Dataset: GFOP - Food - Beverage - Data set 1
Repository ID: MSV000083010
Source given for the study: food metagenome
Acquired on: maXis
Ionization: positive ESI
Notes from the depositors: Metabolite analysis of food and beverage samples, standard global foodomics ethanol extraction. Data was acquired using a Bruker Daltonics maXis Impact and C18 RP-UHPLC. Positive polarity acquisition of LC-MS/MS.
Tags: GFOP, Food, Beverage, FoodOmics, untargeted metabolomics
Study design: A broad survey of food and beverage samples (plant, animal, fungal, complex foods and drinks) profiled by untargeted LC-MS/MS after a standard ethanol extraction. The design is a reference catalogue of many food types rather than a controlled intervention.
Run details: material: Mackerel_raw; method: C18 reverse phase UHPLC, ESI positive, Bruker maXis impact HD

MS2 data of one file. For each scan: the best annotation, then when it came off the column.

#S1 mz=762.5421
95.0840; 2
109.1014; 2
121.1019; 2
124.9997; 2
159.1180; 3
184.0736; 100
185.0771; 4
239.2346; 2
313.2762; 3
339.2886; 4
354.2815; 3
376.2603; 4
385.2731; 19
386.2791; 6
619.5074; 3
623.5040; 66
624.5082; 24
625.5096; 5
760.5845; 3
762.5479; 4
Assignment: [M+H]+ of PC O-36:7, C44H76NO7P (rule-based lipid annotation). Only the total of carbons and double bonds is known. Eluted at 11.0 min.
Fragment ions: 762.5479 C44H77NO7P+ (precursor) | 623.5040 C41H67O4+

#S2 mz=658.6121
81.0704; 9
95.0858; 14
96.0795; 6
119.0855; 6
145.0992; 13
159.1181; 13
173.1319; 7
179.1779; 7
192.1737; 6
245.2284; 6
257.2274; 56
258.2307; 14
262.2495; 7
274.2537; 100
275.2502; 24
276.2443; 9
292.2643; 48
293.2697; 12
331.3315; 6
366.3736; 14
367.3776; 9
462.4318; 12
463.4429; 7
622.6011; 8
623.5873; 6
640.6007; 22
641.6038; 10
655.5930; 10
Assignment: C43H80NO3+; most likely C43H79NO3 as [M+H]+. No structure assigned. Eluted at 13.0 min.
Fragment ions: 640.6007 C43H78NO2+ (H2O lost) | 462.4318 C30H56NO2+ | 366.3736 C24H48NO+ | 292.2643 C19H34NO+ | 274.2537 C19H32N+ | 257.2274 C19H29+ | 173.1319 C13H17+ | 119.0855 C9H11+ | 95.0858 C7H11+ | 81.0704 C6H9+

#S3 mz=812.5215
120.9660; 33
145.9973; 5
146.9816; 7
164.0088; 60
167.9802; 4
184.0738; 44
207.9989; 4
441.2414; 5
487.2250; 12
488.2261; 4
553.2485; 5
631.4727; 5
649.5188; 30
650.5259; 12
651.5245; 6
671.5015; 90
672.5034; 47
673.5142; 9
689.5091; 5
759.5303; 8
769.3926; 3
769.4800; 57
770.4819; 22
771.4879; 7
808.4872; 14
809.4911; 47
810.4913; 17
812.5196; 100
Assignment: Composition C45H76NNaO8P+; not identified further. Class: Glycerophospholipids. Eluted at 11.3 min.
Fragment ions: 812.5196 C45H76NNaO8P+ (precursor) | 769.4800 C43H71NaO8P+ (C2H5N lost) | 759.5303 C45H76O7P+ (NNaO lost) | 631.4727 C42H63O4+ | 487.2250 C27H36O6P+ | 207.9989 C3H8NNaO6P+ | 164.0088 C2H8NNaO4P+ | 146.9816 C2H5NaO4P+ | 145.9973 C2H6NNaO3P+

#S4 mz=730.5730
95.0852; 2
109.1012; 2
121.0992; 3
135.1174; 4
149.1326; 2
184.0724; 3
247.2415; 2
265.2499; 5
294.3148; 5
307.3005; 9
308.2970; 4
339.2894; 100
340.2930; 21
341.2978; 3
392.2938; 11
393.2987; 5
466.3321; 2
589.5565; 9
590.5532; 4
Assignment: C41H81NO7P+; most likely C41H80NO7P as [M+H]+. No structure assigned. Class: Glycerophospholipids. Eluted at 11.1 min.
Fragment ions: 589.5565 C39H73O3+ | 339.2894 C21H39O3+ | 307.3005 C21H39O+ | 294.3148 C20H40N+

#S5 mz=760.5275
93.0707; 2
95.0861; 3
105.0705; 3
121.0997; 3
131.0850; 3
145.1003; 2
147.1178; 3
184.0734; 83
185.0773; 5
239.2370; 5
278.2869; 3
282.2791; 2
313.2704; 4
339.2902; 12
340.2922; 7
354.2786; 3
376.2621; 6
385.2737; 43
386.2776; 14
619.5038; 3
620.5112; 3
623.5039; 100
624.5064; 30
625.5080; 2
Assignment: Level 3: PC O-36:8 | C44H74NO7P | [M+H]+. Sum composition; the individual chains are not resolved. Eluted at 11.0 min.
Fragment ions: 623.5039 C41H67O4+ | 385.2737 C25H37O3+ | 376.2621 C19H39NO4P+ | 339.2902 C21H39O3+ | 239.2370 C16H31O+

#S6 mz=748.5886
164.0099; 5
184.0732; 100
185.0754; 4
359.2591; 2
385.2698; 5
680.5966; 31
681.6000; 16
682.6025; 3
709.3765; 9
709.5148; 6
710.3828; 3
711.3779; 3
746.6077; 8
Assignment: Fragments are those of a phosphatidylcholine. Mass fits PC 33:0, C41H82NO8P, as [M+H]+. Only the total of carbons and double bonds is known. Eluted at 13.0 min.
Fragment ions: 164.0099 C4H7NO4P+
